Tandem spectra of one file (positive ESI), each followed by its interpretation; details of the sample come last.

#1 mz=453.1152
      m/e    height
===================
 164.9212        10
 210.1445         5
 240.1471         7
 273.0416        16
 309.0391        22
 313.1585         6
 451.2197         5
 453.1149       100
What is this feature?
Unassigned. It comes off at 2.9 min.

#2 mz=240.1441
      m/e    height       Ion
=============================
  45.0330        51 C2H5O+ (loss of C7H17NO5)
  61.0286        17 C2H5O2+ (loss of C7H17NO4)
  69.0345        18
  85.0281       100 C4H5O2+ (loss of C5H17NO4)
  91.0388        10 C3H7O3+ (loss of C6H15NO3)
  97.0294        12
  99.0433        11 C5H7O2+ (loss of C4H15NO4)
 115.0380         9 C5H7O3+ (loss of C4H15NO3)
 127.0392        28 C6H7O3+ (loss of C3H15NO3)
 145.0495        36 C6H9O4+ (loss of C3H13NO2)
What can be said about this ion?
C9H22NO6+; most likely C9H18O6 as [M+NH4]+. No structure assigned. (p = 0.96). It comes off at 2.4 min.
Ranked candidates for C9H18O6 [M+NH4]+: 2-(hydroxymethyl)-6-propan-2-yloxyoxane-3,4,5-triol, CC(C)OC1OC(CO)C(O)C(O)C1O: 33%; 2-(hydroxymethyl)-6-propoxyoxane-3,4,5-triol, CCCOC1OC(CO)C(O)C(O)C1O: 22%; other: 45%

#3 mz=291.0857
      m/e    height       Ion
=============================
  77.0387         5
 111.0429         5
 119.0485         7 C8H7O+ (loss of C7H8O5)
 123.0437        79 C7H7O2+ (loss of C8H8O4)
 124.0469         8
 139.0388       100 C7H7O3+ (loss of C8H8O3)
 140.0419         9
 147.0437        22 C9H7O2+ (loss of C6H8O4)
 165.0541        13 C9H9O3+ (loss of C6H6O3)
 207.0650        12 C11H11O4+ (loss of C4H4O2)
What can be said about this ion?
Neutral formula C15H14O6 ([M+H]+); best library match epicatechin, SMILES Oc1cc(O)c2c(c1)OC(c1ccc(O)c(O)c1)C(O)C2. Ambiguous: 3`,4,4`,5,7-Pentahydroxyflavan (Oc1cc(O)c2c(c1)OC(c1ccc(O)c(O)c1)CC2O) fits too. It comes off at 2.5 min.

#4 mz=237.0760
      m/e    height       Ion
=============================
  67.0177         8 C4H3O+ (loss of C8H10O4)
  81.0329        20 C5H5O+ (loss of C7H8O4)
 103.0547         7 C8H7+ (loss of C4H6O5)
 105.0457        12
 127.0382         6 C6H7O3+ (loss of C6H6O2)
 137.0224        31 C7H5O3+ (loss of C5H8O2)
 163.0388        45 C9H7O3+ (loss of C3H6O2)
 177.0543       100 C10H9O3+ (loss of C2H4O2)
 178.0573        15
 205.0501        17 C11H9O4+ (loss of CH4O)
What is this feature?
C12H13O5+; most likely C12H12O5 as [M+H]+. No structure assigned. (p = 0.95). It comes off at 2.7 min.

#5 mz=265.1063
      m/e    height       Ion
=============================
 103.0550        14 C8H7+ (loss of C6H10O5)
 107.0695        14 C4H11O3+ (loss of C10H6O2)
 108.0555        14
 121.0639        19 C8H9O+ (loss of C6H8O4)
 137.0242        23
 163.0388        37 C9H7O3+ (loss of C5H10O2)
 177.0541       100 C10H9O3+ (loss of C4H8O2)
 178.0603        28
 205.0501        22 C11H9O4+ (loss of C3H8O)
 206.0522        14
What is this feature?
C14H17O5+; most likely C14H16O5 as [M+H]+. No structure assigned. (p = 0.91). It comes off at 3.5 min.

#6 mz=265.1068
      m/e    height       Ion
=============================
  79.0548         4 C6H7+ (loss of C8H10O5)
 107.0488        14 C7H7O+ (loss of C7H10O4)
 121.0281         5 C7H5O2+ (loss of C7H12O3)
 135.0441         7 C8H7O2+ (loss of C6H10O3)
 137.0232        39 C7H5O3+ (loss of C7H12O2)
 163.0390        34 C9H7O3+ (loss of C5H10O2)
 177.0543       100 C10H9O3+ (loss of C4H8O2)
 178.0585        11
 205.0491        13 C11H9O4+ (loss of C3H8O)
 223.0597         5 C11H11O5+ (loss of C3H6)
Best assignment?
C14H17O5+; most likely C14H16O5 as [M+H]+. No structure assigned. (p = 0.98). It comes off at 3.1 min.

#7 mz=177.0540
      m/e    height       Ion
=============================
  57.0702         6
  58.0645         9
  65.0385        17 C5H5+ (loss of C5H4O3)
  93.0319         9
 115.0523         7
 118.0846         6
 121.0375        13
 135.0414         7
 149.0228       100 C8H5O3+ (loss of C2H4)
 150.0277        11
Best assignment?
Composition C10H9O3+; not identified further. (p = 1.00). It comes off at 3.7 min.
Ranked candidates for C10H10O4 [M+H-H2O]+: Monoethyl phthalate, CCOC(=O)c1ccccc1C(=O)O: 17%; other: 83%

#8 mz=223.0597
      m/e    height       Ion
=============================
  77.0365         9
  81.0334        17 C5H5O+ (loss of C6H6O4)
 103.0537         8 C8H7+ (loss of C3H4O5)
 107.0487        10 C7H7O+ (loss of C4H4O4)
 109.0285        10 C6H5O2+ (loss of C5H6O3)
 131.0477         9
 137.0238        22 C7H5O3+ (loss of C4H6O2)
 138.0257         8
 163.0390        64 C9H7O3+ (loss of C2H4O2)
 177.0541       100 C10H9O3+ (loss of CH2O2)
What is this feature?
C11H11O5+; most likely C11H10O5 as [M+H]+. No structure assigned. (p = 0.95). It comes off at 3.1 min.

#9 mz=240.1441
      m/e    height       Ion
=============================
  45.0336        62 C2H5O+ (loss of C7H17NO5)
  57.0327        15 C3H5O+ (loss of C6H17NO5)
  69.0343        12 C4H5O+ (loss of C5H17NO5)
  73.0290        19 C3H5O2+ (loss of C6H17NO4)
  85.0282       100 C4H5O2+ (loss of C5H17NO4)
  91.0384        18 C3H7O3+ (loss of C6H15NO3)
  97.0285        21 C5H5O2+ (loss of C4H17NO4)
 109.0278        11 C6H5O2+ (loss of C3H17NO4)
 127.0398        26
 145.0484        53 C6H9O4+ (loss of C3H13NO2)
Annotation?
C9H22NO6+; most likely C9H18O6 as [M+NH4]+. No structure assigned. Class: Organooxygen compounds. (p = 0.96). It comes off at 2.4 min.
Ranked candidates for C9H18O6 [M+NH4]+: 2-(hydroxymethyl)-6-propan-2-yloxyoxane-3,4,5-triol, CC(C)OC1OC(CO)C(O)C(O)C1O: 33%; 2-(hydroxymethyl)-6-propoxyoxane-3,4,5-triol, CCCOC1OC(CO)C(O)C(O)C1O: 22%; other: 45%

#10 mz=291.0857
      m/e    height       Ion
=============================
  91.0532         7   C7H7+
 123.0438        71 C7H7O2+ (loss of C8H8O4)
 124.0466         5
 139.0385       100 C7H7O3+ (loss of C8H8O3)
 140.0416         7
 147.0439        11 C9H7O2+ (loss of C6H8O4)
 161.0593         5 C10H9O2+ (loss of C5H6O4)
 165.0537         8 C9H9O3+ (loss of C6H6O3)
 207.0645        14 C11H11O4+ (loss of C4H4O2)
 291.0865         4 C15H15O6+ (precursor)
What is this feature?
[M+H]+ of epicatechin (C15H14O6); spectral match. C1(O)Cc2c(O)cc(O)cc2OC1c1ccc(O)c(O)c1 Could also be 3`,4,4`,5,7-Pentahydroxyflavan (Oc1cc(O)c2c(c1)OC(c1ccc(O)c(O)c1)CC2O). It comes off at 2.4 min.

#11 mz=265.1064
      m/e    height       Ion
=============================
  79.0536         4
 107.0490        10 C7H7O+ (loss of C7H10O4)
 109.0282         4
 135.0435         5 C8H7O2+ (loss of C6H10O3)
 137.0229        28 C7H5O3+ (loss of C7H12O2)
 163.0387        28 C9H7O3+ (loss of C5H10O2)
 177.0542       100 C10H9O3+ (loss of C4H8O2)
 178.0577        11
 205.0490        16 C11H9O4+ (loss of C3H8O)
 223.0590         6 C11H11O5+ (loss of C3H6)
Which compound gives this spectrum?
C14H17O5+; most likely C14H16O5 as [M+H]+. No structure assigned. (p = 0.98). It comes off at 3.1 min.

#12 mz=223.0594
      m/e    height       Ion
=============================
  79.0552        16
  81.0329        26 C5H5O+ (loss of C6H6O4)
 105.0442        14
 107.0490        16 C7H7O+ (loss of C4H4O4)
 121.0646        14 C8H9O+ (loss of C3H2O4)
 131.0490        10 C9H7O+ (loss of C2H4O4)
 137.0236        50 C7H5O3+ (loss of C4H6O2)
 163.0389        75 C9H7O3+ (loss of C2H4O2)
 177.0534       100 C10H9O3+ (loss of CH2O2)
 178.0568        24
Identity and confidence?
C11H11O5+; most likely C11H10O5 as [M+H]+. No structure assigned. (p = 0.96). It comes off at 3.1 min.

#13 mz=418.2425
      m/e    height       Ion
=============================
  55.0540        29   C4H7+
  83.0493        14  C5H7O+
 101.0591        70 C5H9O2+
 111.0437        93 C6H7O2+
 129.0541        67 C6H9O3+
 147.0648        15 C6H11O4+
 183.1005        18 C10H15O3+
 201.1115       100 C10H17O4+
 329.1579        25 C16H25O7+ (loss of C4H11NO)
 401.2161        77 C20H33O8+ (loss of NH3)
Best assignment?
Composition C20H36NO8+; not identified further. (p = 1.00). It comes off at 3.5 min.

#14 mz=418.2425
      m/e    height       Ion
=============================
  55.0544        24   C4H7+
  83.0486        24  C5H7O+
 101.0592        53 C5H9O2+
 111.0435        52 C6H7O2+
 129.0549        67 C6H9O3+
 183.1018        17 C10H15O3+
 201.1119       100 C10H17O4+
 329.1576        21
 401.2164        68 C20H33O8+ (loss of NH3)
 402.2197        13
What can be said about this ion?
Composition C20H36NO8+; not identified further. (p = 1.00). It comes off at 3.5 min.

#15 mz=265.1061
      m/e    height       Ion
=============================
 107.0124         9
 107.0497         8 C7H7O+ (loss of C7H10O4)
 121.0284        12 C7H5O2+ (loss of C7H12O3)
 121.0649        22 C8H9O+ (loss of C6H8O4)
 137.0226        34 C7H5O3+ (loss of C7H12O2)
 163.0369        34
 164.0437         9
 177.0546       100 C10H9O3+ (loss of C4H8O2)
 178.0565        37
 205.0483        51 C11H9O4+ (loss of C3H8O)
Identity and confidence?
C14H17O5+; most likely C14H16O5 as [M+H]+. No structure assigned. (p = 0.92). It comes off at 2.6 min.

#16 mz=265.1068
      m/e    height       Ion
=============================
  77.0384         7 C6H5+ (loss of C8H12O5)
  93.0695         9 C7H9+ (loss of C7H8O5)
 107.0485         8 C7H7O+ (loss of C7H10O4)
 121.0644        24 C8H9O+ (loss of C6H8O4)
 151.0386         6 C8H7O3+ (loss of C6H10O2)
 163.0385         8 C9H7O3+ (loss of C5H10O2)
 177.0544       100 C10H9O3+ (loss of C4H8O2)
 178.0578         8
 205.0486        24 C11H9O4+ (loss of C3H8O)
 223.0582         6
What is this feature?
C14H17O5+; most likely C14H16O5 as [M+H]+. No structure assigned. (p = 0.90). It comes off at 3.3 min.

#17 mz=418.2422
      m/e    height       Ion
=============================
  55.0542        41   C4H7+
  83.0493        13  C5H7O+
 101.0598        38 C5H9O2+
 111.0441        65 C6H7O2+
 129.0546        57 C6H9O3+
 147.0648        20 C6H11O4+
 183.0995        20
 201.1120       100 C10H17O4+
 329.1594        26 C16H25O7+ (loss of C4H11NO)
 401.2155        71 C20H33O8+ (loss of NH3)
Identity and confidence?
Composition C20H36NO8+; not identified further. (p = 1.00). It comes off at 3.5 min.

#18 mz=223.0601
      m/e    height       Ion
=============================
  77.0377         6 C6H5+ (loss of C5H6O5)
  81.0332        15 C5H5O+ (loss of C6H6O4)
  91.0535        11 C7H7+ (loss of C4H4O5)
 107.0465         8
 137.0218        42
 149.0580        10
 163.0389        49 C9H7O3+ (loss of C2H4O2)
 164.0414         9
 177.0543       100 C10H9O3+ (loss of CH2O2)
 178.0580         7
Which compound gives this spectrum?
C11H11O5+; most likely C11H10O5 as [M+H]+. No structure assigned. (p = 0.95). It comes off at 3.1 min.

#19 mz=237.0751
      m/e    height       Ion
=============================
  77.0379         9 C6H5+ (loss of C6H8O5)
  81.0342         5 C5H5O+ (loss of C7H8O4)
 107.0113         6
 107.0480        13 C7H7O+ (loss of C5H6O4)
 109.0291         5 C6H5O2+ (loss of C6H8O3)
 137.0232        25 C7H5O3+ (loss of C5H8O2)
 163.0388        37 C9H7O3+ (loss of C3H6O2)
 177.0541       100 C10H9O3+ (loss of C2H4O2)
 178.0570        10
 205.0491         6 C11H9O4+ (loss of CH4O)
Annotation?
C12H13O5+; most likely C12H12O5 as [M+H]+. No structure assigned. (p = 0.97). It comes off at 2.8 min.

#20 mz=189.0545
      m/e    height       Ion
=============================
  65.0383         9 C5H5+ (loss of C6H4O3)
  89.0382        28 C7H5+ (loss of C4H4O3)
 105.0704         7 C8H9+ (loss of C3O3)
 115.0541        50 C9H7+ (loss of C2H2O3)
 121.0290        46 C7H5O2+ (loss of C4H4O)
 133.0636        17 C9H9O+ (loss of C2O2)
 161.0596        81 C10H9O2+ (loss of CO)
 161.0816         7
 162.0646         7
 189.0538       100 C11H9O3+ (precursor)
Identity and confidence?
Composition C11H9O3+; not identified further. May be an in-source fragment. (p = 1.00). It comes off at 2.8 min.

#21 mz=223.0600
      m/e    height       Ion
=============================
  77.0376        31 C6H5+ (loss of C5H6O5)
  91.0550        69 C7H7+ (loss of C4H4O5)
 103.0530        24
 105.0439        57
 123.0428        24
 135.0465        15
 149.0602        26 C9H9O2+ (loss of C2H2O3)
 177.0538       100 C10H9O3+ (loss of CH2O2)
 178.0551        20
 205.0490        33 C11H9O4+ (loss of H2O)
Identity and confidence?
Composition C11H11O5+; not identified further. (p = 0.96). It comes off at 3.3 min.

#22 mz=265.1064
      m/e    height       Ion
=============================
  79.0539         6 C6H7+ (loss of C8H10O5)
  81.0352         6
 107.0494        13 C7H7O+ (loss of C7H10O4)
 121.0278         5 C7H5O2+ (loss of C7H12O3)
 137.0226        48 C7H5O3+ (loss of C7H12O2)
 138.0274         5
 163.0389        37 C9H7O3+ (loss of C5H10O2)
 177.0548       100 C10H9O3+ (loss of C4H8O2)
 178.0576         9
 205.0486        18 C11H9O4+ (loss of C3H8O)
Which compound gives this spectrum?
C14H17O5+; most likely C14H16O5 as [M+H]+. No structure assigned. (p = 0.98). It comes off at 3.0 min.

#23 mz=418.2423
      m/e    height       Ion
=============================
  55.0544        52   C4H7+
  83.0493        26  C5H7O+
 101.0593        65 C5H9O2+
 111.0444        55 C6H7O2+
 129.0543        44 C6H9O3+
 183.1011        26 C10H15O3+
 201.1115       100 C10H17O4+
 311.1484        23
 329.1575        16
 401.2190        47
Best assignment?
Composition C20H36NO8+; not identified further. (p = 1.00). It comes off at 3.5 min.

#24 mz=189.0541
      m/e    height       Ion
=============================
  78.9846         7
  89.0386        31 C7H5+ (loss of C4H4O3)
 115.0540        70 C9H7+ (loss of C2H2O3)
 121.0281        77 C7H5O2+ (loss of C4H4O)
 122.0303         8
 133.0655        25 C9H9O+ (loss of C2O2)
 160.0763         8
 161.0600       100 C10H9O2+ (loss of CO)
 162.0625         8
 189.0549        94 C11H9O3+ (precursor)
What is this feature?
Composition C11H9O3+; not identified further. May be an in-source fragment. (p = 1.00). It comes off at 2.8 min.

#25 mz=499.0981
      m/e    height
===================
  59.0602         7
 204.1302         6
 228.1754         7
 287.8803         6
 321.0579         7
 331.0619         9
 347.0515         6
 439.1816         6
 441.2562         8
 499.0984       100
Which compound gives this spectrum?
No annotation. It comes off at 2.7 min.

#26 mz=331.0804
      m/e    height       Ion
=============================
 157.0652        11 C11H9O+ (loss of C6H6O6)
 186.0676         9 C12H10O2+•
 213.0545        10 C13H9O3+ (loss of C4H6O4)
 225.0552         8 C14H9O3+ (loss of C3H6O4)
 270.0518        18 C15H10O5+•
 297.0360         8
 298.0471         9 C16H10O6+•
 315.0502        10 C16H11O7+ (loss of CH4)
 316.0576        12 C16H12O7+•
 331.0813       100 C17H15O7+ (precursor)
Best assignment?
Composition C17H15O7+; not identified further. (p = 0.99). It comes off at 2.5 min.

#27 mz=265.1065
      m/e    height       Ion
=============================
 103.0536         3
 107.0489        13 C7H7O+ (loss of C7H10O4)
 109.0284         4 C6H5O2+ (loss of C8H12O3)
 135.0441         4 C8H7O2+ (loss of C6H10O3)
 137.0230        29 C7H5O3+ (loss of C7H12O2)
 163.0384        24 C9H7O3+ (loss of C5H10O2)
 177.0542       100 C10H9O3+ (loss of C4H8O2)
 178.0576        13
 205.0497        16 C11H9O4+ (loss of C3H8O)
 223.0596         4 C11H11O5+ (loss of C3H6)
What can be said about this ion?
C14H17O5+; most likely C14H16O5 as [M+H]+. No structure assigned. (p = 0.98). It comes off at 3.1 min.

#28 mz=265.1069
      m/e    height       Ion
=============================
  77.0384         8 C6H5+ (loss of C8H12O5)
 121.0642        12 C8H9O+ (loss of C6H8O4)
 135.0439        10 C8H7O2+ (loss of C6H10O3)
 137.0241         6
 149.0596         5 C9H9O2+ (loss of C5H8O3)
 163.0382         7 C9H7O3+ (loss of C5H10O2)
 177.0543       100 C10H9O3+ (loss of C4H8O2)
 178.0581        13
 205.0492        23 C11H9O4+ (loss of C3H8O)
 223.0597         6 C11H11O5+ (loss of C3H6)
Identity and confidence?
C14H17O5+; most likely C14H16O5 as [M+H]+. No structure assigned. (p = 0.90). It comes off at 3.3 min.

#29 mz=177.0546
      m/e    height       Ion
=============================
  53.0392        15 C4H5+ (loss of C6H4O3)
  81.0328        20 C5H5O+ (loss of C5H4O2)
 107.0118         8
 109.0295         7
 131.0485         7 C9H7O+ (loss of CH2O2)
 135.0454         7
 137.0227       100 C7H5O3+ (loss of C3H4)
 138.0258        12
 149.0584        18
 177.0536        49 C10H9O3+ (precursor)
Best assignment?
Composition C10H9O3+; not identified further. (p = 1.00). It comes off at 3.1 min.

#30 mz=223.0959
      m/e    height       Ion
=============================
  65.0406        10
  65.0585         6
  77.0400         7
  91.0546        10 C7H7+ (loss of C5H8O4)
  92.0565        10
  93.0315        13
 121.0345         8
 149.0228       100 C8H5O3+ (loss of C4H10O)
 150.0288         7
 177.0552        13 C10H9O3+ (loss of C2H6O)
Which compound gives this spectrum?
C12H15O4+; most likely C12H14O4 as [M+H]+. No structure assigned. Class: Benzene and substituted derivatives. (p = 0.93). It comes off at 3.7 min.
Ranked candidates for C12H14O4 [M+H]+: Diethyl phthalate, CCOC(=O)c1ccccc1C(=O)OCC: 39%; Monobutyl phthalate, CCCCOC(=O)c1ccccc1C(=O)O: 11%; other: 50%

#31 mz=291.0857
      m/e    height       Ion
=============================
  55.0174         6  C3H3O+
  91.0544         7   C7H7+
 119.0496         8 C8H7O+ (loss of C7H8O5)
 123.0440        82 C7H7O2+ (loss of C8H8O4)
 124.0474         6
 139.0385       100 C7H7O3+ (loss of C8H8O3)
 140.0423         8
 147.0438        22 C9H7O2+ (loss of C6H8O4)
 165.0547         7 C9H9O3+ (loss of C6H6O3)
 207.0644        11 C11H11O4+ (loss of C4H4O2)
Best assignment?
Level 2: epicatechin | C15H14O6 | [M+H]+ | Oc1cc(O)c2c(c1)OC(c1ccc(O)c(O)c1)C(O)C2 The isomer 3`,4,4`,5,7-Pentahydroxyflavan (Oc1cc(O)c2c(c1)OC(c1ccc(O)c(O)c1)CC2O) fits about as well. It comes off at 2.5 min.

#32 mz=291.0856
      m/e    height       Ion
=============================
  68.9973         9
  95.0488         7 C6H7O+ (loss of C9H8O5)
 119.0483         8 C8H7O+ (loss of C7H8O5)
 123.0434       100 C7H7O2+ (loss of C8H8O4)
 124.0480         9
 139.0390        92 C7H7O3+ (loss of C8H8O3)
 140.0426         8
 147.0437        28 C9H7O2+ (loss of C6H8O4)
 165.0531        21
 207.0647        21 C11H11O4+ (loss of C4H4O2)
Which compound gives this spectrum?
Putatively epicatechin (C15H14O6, [M+H]+): Oc1cc(O)c2c(c1)OC(c1ccc(O)c(O)c1)C(O)C2 The isomer 3`,4,4`,5,7-Pentahydroxyflavan (Oc1cc(O)c2c(c1)OC(c1ccc(O)c(O)c1)CC2O) fits about as well. It comes off at 2.4 min.

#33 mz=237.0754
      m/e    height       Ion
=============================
  79.0539         8 C6H7+ (loss of C6H6O5)
  81.0345        11
  89.0380         7 C7H5+ (loss of C5H8O5)
 103.0544        13 C8H7+ (loss of C4H6O5)
 107.0487        16 C7H7O+ (loss of C5H6O4)
 137.0233        20 C7H5O3+ (loss of C5H8O2)
 149.0607        10
 163.0383        45 C9H7O3+ (loss of C3H6O2)
 177.0539       100 C10H9O3+ (loss of C2H4O2)
 178.0580        11
Which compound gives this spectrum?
C12H13O5+; most likely C12H12O5 as [M+H]+. No structure assigned. (p = 0.96). It comes off at 2.8 min.

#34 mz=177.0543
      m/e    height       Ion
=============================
  53.0380        13 C4H5+ (loss of C6H4O3)
  55.0175        16 C3H3O+ (loss of C7H6O2)
  79.0542        15 C6H7+ (loss of C4H2O3)
  81.0332        21 C5H5O+ (loss of C5H4O2)
 103.0542        13 C8H7+ (loss of C2H2O3)
 107.0131        13
 135.0464        15
 136.0387         8
 137.0229       100 C7H5O3+ (loss of C3H4)
 177.0545        38 C10H9O3+ (precursor)
What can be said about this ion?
Composition C10H9O3+; not identified further. (p = 1.00). It comes off at 3.1 min.

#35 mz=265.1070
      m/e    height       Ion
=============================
  81.0341         9 C5H5O+ (loss of C9H12O4)
  89.0382         7 C7H5+ (loss of C7H12O5)
 107.0499        10 C7H7O+ (loss of C7H10O4)
 137.0231        25 C7H5O3+ (loss of C7H12O2)
 163.0383        39 C9H7O3+ (loss of C5H10O2)
 164.0422        12
 177.0551       100 C10H9O3+ (loss of C4H8O2)
 178.0552         7
 205.0489        23 C11H9O4+ (loss of C3H8O)
 223.0606        11 C11H11O5+ (loss of C3H6)
Best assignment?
C14H17O5+; most likely C14H16O5 as [M+H]+. No structure assigned. (p = 0.96). It comes off at 3.0 min.

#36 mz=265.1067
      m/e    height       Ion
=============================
  79.0539         5 C6H7+ (loss of C8H10O5)
 107.0112         4
 107.0493        12 C7H7O+ (loss of C7H10O4)
 135.0440         6 C8H7O2+ (loss of C6H10O3)
 137.0229        34 C7H5O3+ (loss of C7H12O2)
 163.0389        35 C9H7O3+ (loss of C5H10O2)
 177.0545       100 C10H9O3+ (loss of C4H8O2)
 178.0577         9
 205.0494        17 C11H9O4+ (loss of C3H8O)
 223.0590         5 C11H11O5+ (loss of C3H6)
What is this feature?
C14H17O5+; most likely C14H16O5 as [M+H]+. No structure assigned. (p = 0.98). It comes off at 3.1 min.

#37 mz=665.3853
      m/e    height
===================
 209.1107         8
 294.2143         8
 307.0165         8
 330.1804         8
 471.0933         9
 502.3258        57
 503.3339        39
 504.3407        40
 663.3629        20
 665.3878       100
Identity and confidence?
Not annotated. It comes off at 2.9 min.

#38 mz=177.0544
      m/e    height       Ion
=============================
  53.0374         9
  55.0177        13 C3H3O+ (loss of C7H6O2)
  81.0331        26 C5H5O+ (loss of C5H4O2)
 103.0537        10 C8H7+ (loss of C2H2O3)
 107.0125         9
 109.0286        14 C6H5O2+ (loss of C4H4O)
 135.0434        15 C8H7O2+ (loss of C2H2O)
 137.0229       100 C7H5O3+ (loss of C3H4)
 138.0265        16
 177.0548        62 C10H9O3+ (precursor)
Annotation?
Composition C10H9O3+; not identified further. (p = 1.00). It comes off at 3.1 min.

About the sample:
Source: Nepenthes x ventrata
MS platform: Bruker Daltonics maXis series
Study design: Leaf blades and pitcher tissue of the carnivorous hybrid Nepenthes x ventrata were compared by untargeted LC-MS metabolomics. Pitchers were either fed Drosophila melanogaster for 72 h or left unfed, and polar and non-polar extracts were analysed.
Extract: non-polar (MTBE)
Material: leaf blade
Method: diluted 1:10 injection, positive mode
Treatment: fed Drosophila melanogaster
Time: 72 h
Data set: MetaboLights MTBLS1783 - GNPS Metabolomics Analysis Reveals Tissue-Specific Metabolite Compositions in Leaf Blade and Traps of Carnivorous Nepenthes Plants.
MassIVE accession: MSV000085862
